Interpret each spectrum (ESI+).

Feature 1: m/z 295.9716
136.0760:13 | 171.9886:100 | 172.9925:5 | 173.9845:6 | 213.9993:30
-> No annotation. Observed at 2.1 min.

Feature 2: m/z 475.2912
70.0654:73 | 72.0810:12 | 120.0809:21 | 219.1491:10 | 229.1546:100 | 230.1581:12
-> The ion is C25H39N4O5+. Likely class: Polypeptides. (p = 1.00). Observed at 3.1 min.
Peak assignments: 70.0654: C4H8N+; 72.0810: C4H10N+; 120.0809: C8H10N+; 219.1491: C13H19N2O+; 229.1546: C11H21N2O3+

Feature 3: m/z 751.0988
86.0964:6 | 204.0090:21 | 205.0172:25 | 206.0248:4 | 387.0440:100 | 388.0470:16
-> Unknown. Observed at 3.1 min.

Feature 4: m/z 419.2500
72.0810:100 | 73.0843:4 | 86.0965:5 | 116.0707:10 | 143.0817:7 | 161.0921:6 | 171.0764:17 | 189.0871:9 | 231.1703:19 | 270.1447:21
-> Ion C18H35N4O7+, likely [M+H]+ of C18H34N4O7; structure open. Likely class: Carboxylic acids and derivatives. (p = 0.98). Observed at 2.2 min.
Candidates for C18H34N4O7 [M+H]+, with the chance of each: CC(C)CC(NC(=O)C(NC(=O)C(NC(=O)C(N)CO)C(C)O)C(C)C)C(=O)O, p=0.22; CCC(C)C(NC(=O)C(NC(=O)C(NC(=O)C(N)CO)C(C)O)C(C)C)C(=O)O (in silico), p=0.03; other, p=0.75
Peak assignments: 72.0810: C4H10N+; 86.0965: C5H12N+; 116.0707: C5H10NO2+; 143.0817: C6H11N2O2+; 161.0921: C6H13N2O3+; 171.0764: C7H11N2O3+; 189.0871: C7H13N2O4+; 231.1703: C11H23N2O3+; 270.1447: C12H20N3O4+

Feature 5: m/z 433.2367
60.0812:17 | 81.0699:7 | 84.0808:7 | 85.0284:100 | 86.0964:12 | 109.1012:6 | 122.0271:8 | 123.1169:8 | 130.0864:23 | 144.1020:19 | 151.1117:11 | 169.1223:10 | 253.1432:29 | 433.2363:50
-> Ion C20H37N2O6S+, likely [M+H]+ of C20H36N2O6S; structure open. (p = 0.92). Observed at 2.8 min.
Candidates for C20H36N2O6S [M+H]+, with the chance of each: CCCCCC=CC(CC(=O)OC(CC(=O)[O-])C[N+](C)(C)C)SCC(N)C(=O)O (in silico), p=0.14; CCCCCC=CC(CC(=O)OC(CCC(=O)[O-])[N+](C)(C)C)SCC(N)C(=O)O (in silico), p=0.03; other, p=0.83
Peak assignments: 60.0812: C3H10N+; 81.0699: C6H9+; 84.0808: C5H10N+; 85.0284: C4H5O2+; 86.0964: C5H12N+; 109.1012: C8H13+; 122.0271: C3H8NO2S+; 123.1169: C9H15+; 130.0864: C6H12NO2+; 144.1020: C7H14NO2+; 151.1117: C10H15O+; 169.1223: C10H17O2+; 253.1432: C14H21O4+; 433.2363: C20H37N2O6S+ (precursor)

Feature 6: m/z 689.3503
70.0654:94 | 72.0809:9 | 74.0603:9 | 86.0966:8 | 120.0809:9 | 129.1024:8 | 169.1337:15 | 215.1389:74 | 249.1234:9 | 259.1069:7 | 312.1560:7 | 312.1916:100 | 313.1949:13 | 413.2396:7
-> Ion C33H49N6O10+, likely [M+H]+ of C33H48N6O10; structure open. Likely class: Polypeptides. (p = 0.96). Observed at 2.8 min.
Candidates for C33H48N6O10 [M+H]+, with the chance of each: CC(C)C(NC(=O)C1CCCN1C(=O)C1CCCN1C(=O)C(NC(=O)C(Cc1ccccc1)NC(=O)C(N)CCC(=O)O)C(C)O)C(=O)O (in silico), p=0.21; other, p=0.79
Peak assignments: 70.0654: C4H8N+; 72.0809: C4H10N+; 74.0603: C3H8NO+; 86.0966: C5H12N+; 120.0809: C8H10N+; 129.1024: C6H13N2O+; 169.1337: C9H17N2O+; 215.1389: C10H19N2O3+; 249.1234: C13H17N2O3+; 312.1560: C14H22N3O5+; 312.1916: C15H26N3O4+

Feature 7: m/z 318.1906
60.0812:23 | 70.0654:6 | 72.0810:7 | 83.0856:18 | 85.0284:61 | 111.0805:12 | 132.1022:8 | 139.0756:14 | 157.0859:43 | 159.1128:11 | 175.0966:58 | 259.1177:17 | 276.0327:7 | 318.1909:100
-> acylcarnitine; CAR 8:1;O2; C15H27NO6; [M+H]+. Only the carbons, unsaturation and extra oxygens of the chain are known. Observed at 2.3 min.
Peak assignments: 60.0812: C3H10N+; 70.0654: C4H8N+; 72.0810: C4H10N+; 83.0856: C6H11+; 85.0284: C4H5O2+; 111.0805: C7H11O+; 132.1022: C6H14NO2+; 139.0756: C8H11O2+; 157.0859: C8H13O3+; 175.0966: C8H15O4+; 259.1177: C12H19O6+ (loss of C3H9N); 318.1909: C15H28NO6+ (precursor)

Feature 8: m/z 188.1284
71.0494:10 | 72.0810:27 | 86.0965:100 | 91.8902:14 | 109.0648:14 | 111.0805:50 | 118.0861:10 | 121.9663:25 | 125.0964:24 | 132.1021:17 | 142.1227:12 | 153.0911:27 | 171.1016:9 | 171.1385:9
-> The ion is C9H18NO3+. (p = 1.00). Observed at 2.7 min.
Peak assignments: 71.0494: C4H7O+; 72.0810: C4H10N+; 86.0965: C5H12N+; 109.0648: C7H9O+ (loss of C2H9NO2); 111.0805: C7H11O+ (loss of C2H7NO2); 118.0861: C5H12NO2+ (loss of C4H6O); 125.0964: C8H13O+ (loss of CH5NO2); 132.1021: C6H14NO2+ (loss of C3H4O); 142.1227: C8H16NO+ (loss of CH2O2); 153.0911: C9H13O2+ (loss of H2O + NH3); 171.1016: C9H15O3+ (loss of NH3)

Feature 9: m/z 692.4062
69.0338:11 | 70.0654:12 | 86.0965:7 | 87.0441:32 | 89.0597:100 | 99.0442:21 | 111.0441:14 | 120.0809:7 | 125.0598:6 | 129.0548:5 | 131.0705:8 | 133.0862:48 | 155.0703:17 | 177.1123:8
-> Ion C30H62NO16+, likely [M+NH4]+ of C30H58O16; structure open. (p = 0.94). Observed at 2.8 min.
Candidates for C30H58O16 [M+NH4]+, with the chance of each: OCCOCCOCCOCCOCCOCCOC1COC2C(OCCOCCOCCOCCOCCOCCO)COC12 (in silico), p=0.13; O=C(O)CCCCC(=O)OCCOCCOCCOCCOCCOCCOCCOCCOCCOCCOCCOCCO, p=0.05; O=C(CCCCC(=O)OCCOCCOCCOCCOCCOCCO)OCCOCCOCCOCCOCCOCCO (in silico), p=0.03; other, p=0.79
Peak assignments: 69.0338: C4H5O+; 87.0441: C4H7O2+; 89.0597: C4H9O2+; 99.0442: C5H7O2+; 111.0441: C6H7O2+; 125.0598: C7H9O2+; 129.0548: C6H9O3+; 131.0705: C6H11O3+; 133.0862: C6H13O3+; 155.0703: C8H11O3+; 177.1123: C8H17O4+

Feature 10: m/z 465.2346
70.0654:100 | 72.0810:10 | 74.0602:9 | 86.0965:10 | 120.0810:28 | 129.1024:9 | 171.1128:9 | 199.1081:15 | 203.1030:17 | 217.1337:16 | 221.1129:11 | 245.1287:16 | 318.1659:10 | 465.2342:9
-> Ion C22H33N4O7+, likely [M+H]+ of C22H32N4O7; structure open. Likely class: Polypeptides. (p = 0.96). Observed at 2.2 min.
Candidates for C22H32N4O7 [M+H]+, with the chance of each: CC(O)C(NC(=O)C(NC(=O)C1CCCN1C(=O)C(N)Cc1ccccc1)C(C)O)C(=O)O (in silico), p=0.20; other, p=0.80
Peak assignments: 70.0654: C4H8N+; 72.0810: C4H10N+; 74.0602: C3H8NO+; 86.0965: C5H12N+; 120.0810: C8H10N+; 129.1024: C6H13N2O+; 171.1128: C8H15N2O2+; 199.1081: C9H15N2O3+; 203.1030: C8H15N2O4+; 217.1337: C13H17N2O+; 221.1129: C8H17N2O5+; 245.1287: C14H17N2O2+; 318.1659: C13H24N3O6+; 465.2342: C22H33N4O7+ (precursor)

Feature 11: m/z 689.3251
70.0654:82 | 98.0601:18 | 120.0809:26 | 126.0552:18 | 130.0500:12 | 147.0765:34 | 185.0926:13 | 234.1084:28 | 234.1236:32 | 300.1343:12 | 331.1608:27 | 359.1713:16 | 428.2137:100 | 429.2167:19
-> Ion C31H45N8O10+, likely [M+H]+ of C31H44N8O10; structure open. (p = 0.97). Observed at 2.5 min.
Peak assignments: 70.0654: C4H8N+; 98.0601: C5H8NO+; 120.0809: C8H10N+; 126.0552: C6H8NO2+; 130.0500: C5H8NO3+; 147.0765: C5H11N2O3+; 185.0926: C8H13N2O3+; 234.1084: C8H16N3O5+; 234.1236: C12H16N3O2+; 300.1343: C16H18N3O3+; 428.2137: C18H30N5O7+

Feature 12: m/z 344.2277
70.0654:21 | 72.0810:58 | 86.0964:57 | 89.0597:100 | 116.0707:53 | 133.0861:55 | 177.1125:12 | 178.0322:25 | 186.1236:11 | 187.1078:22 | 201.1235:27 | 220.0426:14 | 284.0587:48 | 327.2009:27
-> The ion is C14H34NO8+. Likely class: Organooxygen compounds. (p = 1.00). Observed at 2.2 min.
Peak assignments: 89.0597: C4H9O2+; 133.0861: C6H13O3+; 177.1125: C8H17O4+; 327.2009: C14H31O8+ (loss of NH3)

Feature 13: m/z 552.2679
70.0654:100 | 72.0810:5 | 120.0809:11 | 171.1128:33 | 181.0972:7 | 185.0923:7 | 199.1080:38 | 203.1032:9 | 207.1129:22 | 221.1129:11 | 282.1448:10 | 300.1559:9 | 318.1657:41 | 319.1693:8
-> Ion C25H38N5O9+, likely [M+H]+ of C25H37N5O9; structure open. Likely class: Polypeptides. (p = 0.96). Observed at 2.3 min.
Candidates for C25H37N5O9 [M+H]+, with the chance of each: CC(O)C(NC(=O)C(NC(=O)C1CCCN1C(=O)C(Cc1ccccc1)NC(=O)C(N)CO)C(C)O)C(=O)O (in silico), p=0.20; other, p=0.80
Peak assignments: 70.0654: C4H8N+; 72.0810: C4H10N+; 120.0809: C8H10N+; 171.1128: C8H15N2O2+; 181.0972: C9H13N2O2+; 185.0923: C8H13N2O3+; 199.1080: C9H15N2O3+; 203.1032: C8H15N2O4+; 207.1129: C11H15N2O2+; 221.1129: C8H17N2O5+; 282.1448: C13H20N3O4+; 300.1559: C13H22N3O5+; 318.1657: C13H24N3O6+

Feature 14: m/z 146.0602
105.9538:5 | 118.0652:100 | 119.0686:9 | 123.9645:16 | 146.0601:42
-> The ion is C9H8NO+. (p = 1.00). Observed at 2.9 min.
Peak assignments: 118.0652: C8H8N+ (loss of CO); 146.0601: C9H8NO+ (precursor)

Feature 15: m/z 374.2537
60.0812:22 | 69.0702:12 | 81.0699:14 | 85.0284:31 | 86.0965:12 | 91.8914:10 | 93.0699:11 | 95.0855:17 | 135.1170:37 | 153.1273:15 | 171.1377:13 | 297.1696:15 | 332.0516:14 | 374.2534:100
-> [M+H]+ of CAR 12:1;O2, C19H35NO6 (rule-based lipid annotation). Only the carbons, unsaturation and extra oxygens of the chain are known. Observed at 3.1 min.
Peak assignments: 60.0812: C3H10N+; 69.0702: C5H9+; 81.0699: C6H9+; 85.0284: C4H5O2+; 86.0965: C5H12N+; 93.0699: C7H9+; 95.0855: C7H11+; 135.1170: C10H15+; 153.1273: C10H17O+; 171.1377: C10H19O2+; 297.1696: C16H25O5+ (loss of C3H11NO); 374.2534: C19H36NO6+ (precursor)

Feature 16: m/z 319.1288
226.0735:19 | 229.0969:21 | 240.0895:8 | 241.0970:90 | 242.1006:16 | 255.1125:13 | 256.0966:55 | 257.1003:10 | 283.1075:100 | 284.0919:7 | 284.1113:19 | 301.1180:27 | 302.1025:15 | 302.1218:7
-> Ion C16H19N2O5+, likely [M+H]+ of C16H18N2O5; structure open. (p = 0.98). Observed at 2.9 min.
Candidates for C16H18N2O5 [M+H]+, with the chance of each: C=CC1=C(C)C(=O)NC1(O)C=C1NC(=O)C(CCC(=O)O)=C1C, p=0.19; C=CC1=C(C)C(=O)NC1=CC1(O)NC(=O)C(CCC(=O)O)=C1C, p=0.08; C=CC1=C(C)C(O)(C=C2NC(=O)C(CCC(=O)O)=C2C)NC1=O, p=0.06; other, p=0.67
Peak assignments: 226.0735: C13H10N2O2+•; 229.0969: C13H13N2O2+ (loss of C3H6O3); 241.0970: C14H13N2O2+ (loss of C2H6O3); 255.1125: C15H15N2O2+ (loss of CH2O2 + H2O); 256.0966: C15H14NO3+ (loss of CH5NO2); 283.1075: C16H15N2O3+ (loss of 2 H2O); 284.0919: C16H14NO4+ (loss of H2O + NH3); 301.1180: C16H17N2O4+ (loss of H2O); 302.1025: C16H16NO5+ (loss of NH3)

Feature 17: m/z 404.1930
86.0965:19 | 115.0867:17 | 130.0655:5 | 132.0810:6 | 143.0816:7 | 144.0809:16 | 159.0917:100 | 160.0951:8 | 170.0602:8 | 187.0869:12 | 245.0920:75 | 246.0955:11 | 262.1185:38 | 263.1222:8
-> Ion C19H26N5O5+, likely [M+H]+ of C19H25N5O5; structure open. Likely class: Polypeptides. (p = 0.99). Observed at 2.2 min.
Candidates for C19H25N5O5 [M+H]+, with the chance of each: CC(N)C(=O)NC(C)C(=O)NC(Cc1c[nH]c2ccccc12)C(=O)NCC(=O)O (in silico), p=0.22; other, p=0.78
Peak assignments: 86.0965: C5H12N+; 115.0867: C5H11N2O+; 130.0655: C9H8N+; 132.0810: C9H10N+; 143.0816: C6H11N2O2+; 144.0809: C10H10N+; 159.0917: C10H11N2+; 170.0602: C11H8NO+; 187.0869: C11H11N2O+; 245.0920: C13H13N2O3+; 262.1185: C13H16N3O3+

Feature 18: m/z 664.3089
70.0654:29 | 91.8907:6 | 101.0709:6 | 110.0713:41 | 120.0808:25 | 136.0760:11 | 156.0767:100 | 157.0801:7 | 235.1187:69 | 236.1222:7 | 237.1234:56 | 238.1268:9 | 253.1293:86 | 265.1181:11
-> Ion C33H42N7O8+, likely [M+H]+ of C33H41N7O8; structure open. Likely class: Polypeptides. (p = 0.98). Observed at 2.3 min.
Candidates for C33H41N7O8 [M+H]+, with the chance of each: CC(O)C(N)C(=O)NC(Cc1ccc(O)cc1)C(=O)NC(Cc1ccccc1)C(=O)N1CCCC1C(=O)NC(Cc1cnc[nH]1)C(=O)O (in silico), p=0.21; other, p=0.79
Peak assignments: 70.0654: C4H8N+; 101.0709: C4H9N2O+; 110.0713: C5H8N3+; 120.0808: C8H10N+; 136.0760: C8H10NO+; 156.0767: C6H10N3O2+; 237.1234: C12H17N2O3+; 265.1181: C13H17N2O4+

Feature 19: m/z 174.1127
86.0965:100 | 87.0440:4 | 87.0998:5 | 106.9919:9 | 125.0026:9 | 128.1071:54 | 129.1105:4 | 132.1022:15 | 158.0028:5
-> Ion C8H16NO3+, likely [M+H]+ of C8H15NO3; structure open. Likely class: Carboxylic acids and derivatives. (p = 0.99). Observed at 2.3 min.
Candidates for C8H15NO3 [M+H]+, with the chance of each: N-acetyl-l-leucine, CC(=O)NC(CC(C)C)C(=O)O, p=0.45; N-Acetyl-allo-isoleucine, CCC(C)C(NC(C)=O)C(=O)O, p=0.07; N-acetyl-d-norleucine, CCCCC(NC(C)=O)C(=O)O, p=0.06; other, p=0.42
Peak assignments: 86.0965: C5H12N+ (loss of C3H4O3); 87.0440: C4H7O2+ (loss of C4H9NO); 128.1071: C7H14NO+ (loss of CH2O2); 132.1022: C6H14NO2+ (loss of C2H2O)

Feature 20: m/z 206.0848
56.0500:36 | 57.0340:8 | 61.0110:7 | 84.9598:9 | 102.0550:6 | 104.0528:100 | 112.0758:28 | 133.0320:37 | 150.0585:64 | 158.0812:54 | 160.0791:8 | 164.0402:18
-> Level 2: C8H15NO3S | [M+H]+ | CCC(=O)NC(CCSC)C(=O)O Stereochemistry is not determined. Observed at 2.1 min.
Peak assignments: 56.0500: C3H6N+; 57.0340: C3H5O+; 61.0110: C2H5S+; 102.0550: C4H8NO2+; 104.0528: C4H10NS+; 112.0758: C6H10NO+ (loss of C2H6O2S); 133.0320: C5H9O2S+ (piece *C(CCSC)C(=O)O); 150.0585: C5H12NO2S+ (piece *NC(CCSC)C(=O)O); 158.0812: C7H12NO3+ (loss of CH4S); 160.0791: C7H14NOS+ (loss of CH2O2)

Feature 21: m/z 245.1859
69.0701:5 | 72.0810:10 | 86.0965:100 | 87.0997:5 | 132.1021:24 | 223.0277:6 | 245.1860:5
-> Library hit: H-Leu-Ile-OH; C12H24N2O3; [M+H]+; CCC(C)C(NC(=O)C(N)CC(C)C)C(=O)O. No standard was run, so an isomer is possible. Belongs to Organic acids and derivatives / Carboxylic acids and derivatives. Observed at 2.5 min.
Peak assignments: 69.0701: C5H9+; 72.0810: C4H10N+; 86.0965: C5H12N+; 132.1021: C6H14NO2+; 245.1860: C12H25N2O3+ (precursor)

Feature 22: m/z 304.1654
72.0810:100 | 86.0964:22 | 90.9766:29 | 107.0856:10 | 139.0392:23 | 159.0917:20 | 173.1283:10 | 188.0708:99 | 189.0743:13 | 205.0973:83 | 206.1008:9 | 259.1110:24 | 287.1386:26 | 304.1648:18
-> Level 3: C16H21N3O3 | [M+H]+ | Val-trp or isomer | CC(C)C(N)C(=O)NC(Cc1c[nH]c2ccccc12)C(=O)O. Belongs to Organic acids and derivatives / Carboxylic acids and derivatives. Observed at 2.4 min.
Peak assignments: 72.0810: C4H10N+; 86.0964: C5H12N+; 159.0917: C10H11N2+; 173.1283: C8H17N2O2+; 188.0708: C11H10NO2+; 205.0973: C11H13N2O2+ (loss of C5H9NO); 287.1386: C16H19N2O3+ (loss of NH3); 304.1648: C16H22N3O3+ (precursor)

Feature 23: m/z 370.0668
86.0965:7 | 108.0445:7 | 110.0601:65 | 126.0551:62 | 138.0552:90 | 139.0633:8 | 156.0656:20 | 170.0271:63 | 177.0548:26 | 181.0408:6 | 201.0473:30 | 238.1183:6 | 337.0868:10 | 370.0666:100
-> Ion C15H14F2N3O4S+, likely [M+H]+ of C15H13F2N3O4S; structure open. Likely class: Benzimidazoles. (p = 0.96). Observed at 2.7 min.
Candidates for C15H13F2N3O4S [M+H]+, with the chance of each: COc1c(CS(=O)c2nc3ccc(OC(F)F)cc3[nH]2)[nH]ccc1=O, p=0.30; COc1c(CSc2nc3cc(O)c(OC(F)F)cc3[nH]2)[nH]ccc1=O (in silico), p=0.03; other, p=0.67
Peak assignments: 108.0445: C6H6NO+; 110.0601: C6H8NO+; 126.0551: C6H8NO2+; 170.0271: C7H8NO2S+; 181.0408: C8H6FN2O2+; 337.0868: C15H13F2N3O4+•; 370.0666: C15H14F2N3O4S+ (precursor)

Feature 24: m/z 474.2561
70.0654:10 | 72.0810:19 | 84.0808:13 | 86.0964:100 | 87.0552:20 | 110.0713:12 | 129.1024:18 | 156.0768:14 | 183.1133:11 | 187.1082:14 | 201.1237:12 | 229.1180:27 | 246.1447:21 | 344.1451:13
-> Ion C20H36N5O8+, likely [M+H]+ of C20H35N5O8; structure open. (p = 0.96). Observed at 2.3 min.
Peak assignments: 70.0654: C4H8N+; 72.0810: C4H10N+; 84.0808: C5H10N+; 86.0964: C5H12N+; 87.0552: C3H7N2O+; 110.0713: C5H8N3+; 129.1024: C6H13N2O+; 156.0768: C6H10N3O2+; 183.1133: C9H15N2O2+; 187.1082: C8H15N2O3+; 201.1237: C9H17N2O3+; 229.1180: C10H17N2O4+; 246.1447: C10H20N3O4+; 344.1451: C14H22N3O7+

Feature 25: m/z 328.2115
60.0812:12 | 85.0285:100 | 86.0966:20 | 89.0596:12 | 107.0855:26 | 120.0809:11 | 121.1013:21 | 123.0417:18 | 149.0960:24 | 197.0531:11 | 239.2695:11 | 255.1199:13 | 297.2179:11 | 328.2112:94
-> Lipid: CAR 10:2;O (C17H29NO5, [M+H]+). Observed at 2.9 min.
Peak assignments: 60.0812: C3H10N+; 85.0285: C4H5O2+; 86.0966: C5H12N+; 107.0855: C8H11+; 120.0809: C8H10N+; 121.1013: C9H13+; 149.0960: C10H13O+; 328.2112: C17H30NO5+ (precursor)

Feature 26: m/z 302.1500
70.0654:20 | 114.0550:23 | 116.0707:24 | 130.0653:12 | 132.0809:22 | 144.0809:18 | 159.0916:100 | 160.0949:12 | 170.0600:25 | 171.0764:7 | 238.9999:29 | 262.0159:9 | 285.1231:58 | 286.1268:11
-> Formula C16H19N3O3, ion [M+H]+. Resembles trp-pro (NC(Cc1c[nH]c2ccccc12)C(=O)N1CCCC1C(=O)O) but not peak for peak; possibly an isomer. (Organic acids and derivatives > Carboxylic acids and derivatives). Observed at 2.5 min.
Peak assignments: 132.0809: C9H10N+; 144.0809: C10H10N+; 159.0916: C10H11N2+; 170.0600: C11H8NO+; 285.1231: C16H17N2O3+ (loss of NH3)

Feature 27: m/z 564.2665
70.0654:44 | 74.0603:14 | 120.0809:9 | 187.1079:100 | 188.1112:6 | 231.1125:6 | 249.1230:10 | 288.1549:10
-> The ion is C26H38N5O9+. Likely class: Polypeptides. (p = 1.00). Observed at 2.2 min.
Peak assignments: 70.0654: C4H8N+; 74.0603: C3H8NO+; 120.0809: C8H10N+; 187.1079: C8H15N2O3+; 231.1125: C13H15N2O2+; 249.1230: C13H17N2O3+; 288.1549: C12H22N3O5+

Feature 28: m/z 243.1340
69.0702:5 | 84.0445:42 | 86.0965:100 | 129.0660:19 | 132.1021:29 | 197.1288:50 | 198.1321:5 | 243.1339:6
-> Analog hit: Pyroglutamylvaline | CC(C)C(NC(=O)C1CCC(=O)N1)C(=O)O | [M+H]+ | delta +14.0157 | +CH2. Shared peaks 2, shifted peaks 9. Ion C11H19N2O4+, neutral C11H18N2O4. Probably one more CH2 (methylated form or homolog); the site is not known. Treat the relationship as a lead only. Observed at 2.2 min.
Peak assignments: 69.0702: C5H9+; 84.0445: C4H6NO+; 86.0965: C5H12N+; 129.0660: C5H9N2O2+; 132.1021: C6H14NO2+; 197.1288: C10H17N2O2+ (loss of CH2O2); 243.1339: C11H19N2O4+ (precursor)

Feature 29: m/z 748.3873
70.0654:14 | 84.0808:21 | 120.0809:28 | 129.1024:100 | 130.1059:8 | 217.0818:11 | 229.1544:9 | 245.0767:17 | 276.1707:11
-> The ion is C35H54N7O11+. Likely class: Polypeptides. (p = 0.99). Observed at 2.7 min.
Peak assignments: 70.0654: C4H8N+; 84.0808: C5H10N+; 120.0809: C8H10N+; 129.1024: C6H13N2O+; 217.0818: C8H13N2O5+; 229.1544: C11H21N2O3+; 245.0767: C9H13N2O6+; 276.1707: C15H22N3O2+

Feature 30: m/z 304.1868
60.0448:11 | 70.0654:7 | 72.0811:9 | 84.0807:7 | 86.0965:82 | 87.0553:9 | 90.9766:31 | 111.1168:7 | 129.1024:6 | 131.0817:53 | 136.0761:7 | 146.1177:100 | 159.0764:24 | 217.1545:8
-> Ion C13H26N3O5+, likely [M+H]+ of C13H25N3O5; structure open. Likely class: Polypeptides. (p = 0.97). Observed at 2.3 min.
Peak assignments: 60.0448: C2H6NO+; 70.0654: C4H8N+; 72.0811: C4H10N+; 84.0807: C5H10N+; 86.0965: C5H12N+; 87.0553: C3H7N2O+; 111.1168: C8H15+; 129.1024: C6H13N2O+; 131.0817: C5H11N2O2+; 136.0761: C8H10NO+; 146.1177: C7H16NO2+; 159.0764: C6H11N2O3+; 217.1545: C10H21N2O3+ (loss of C3H5NO2)

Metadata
Sample origin: Homo sapiens
MS platform: Q Exactive
Study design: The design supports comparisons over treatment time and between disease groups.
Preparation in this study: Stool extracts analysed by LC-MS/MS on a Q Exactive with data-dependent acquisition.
Time: week 0
Clinical group: Crohn's disease
Material: feces
Project: Untargeted Metabolomics Samples UCSD
Keywords: untargeted metabolomics, LCMS
MassIVE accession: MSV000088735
